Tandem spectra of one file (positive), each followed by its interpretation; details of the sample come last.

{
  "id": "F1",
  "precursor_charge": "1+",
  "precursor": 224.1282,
  "ms2": [[100.9253, 20], [103.0537, 100, "C8H7+"], [105.0638, 15], [114.0407, 11], [118.9183, 12], [119.0492, 42, "C8H7O+"], [120.0573, 21, "C8H8O+•"], [121.0641, 15, "C8H9O+"], [123.0816, 37], [151.0547, 11]]
}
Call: Composition C12H18NO3+; not identified further. Elutes at 5.4 min.

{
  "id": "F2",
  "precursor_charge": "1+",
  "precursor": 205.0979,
  "ms2": [[115.0541, 69, "C9H7+ loss of C2H6N2O2"], [116.0585, 20], [117.0584, 56, "C8H7N+•"], [118.0648, 100, "C8H8N+ loss of C3H5NO2"], [119.0689, 11], [130.0652, 22, "C9H8N+ indolylmethyl (quinolinium)"], [132.0800, 13], [142.0646, 19, "C10H8N+ loss of CH5NO2"], [143.0722, 40], [144.0779, 11]]
}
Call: [M+H]+, C11H12N2O2, c1cccc2[nH]cc(CC(N)C(=O)O)c12, Tryptophan [level 2]. Elutes at 1.9 min.

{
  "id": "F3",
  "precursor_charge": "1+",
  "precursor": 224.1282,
  "ms2": [[101.9516, 12], [102.0417, 18], [103.0541, 100, "C8H7+"], [104.0571, 18], [105.0658, 19], [119.0496, 43, "C8H7O+"], [120.0581, 42, "C8H8O+•"], [123.0882, 13], [137.0427, 20], [151.0502, 19]]
}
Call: Composition C12H18NO3+; not identified further. Elutes at 2.6 min.

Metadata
Listed for the study as a whole: rat, mouse
MS platform: 6530 QTOF/MS
Preparation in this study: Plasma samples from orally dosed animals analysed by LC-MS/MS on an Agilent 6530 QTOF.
Material: plasma
Time: 1 h
Project: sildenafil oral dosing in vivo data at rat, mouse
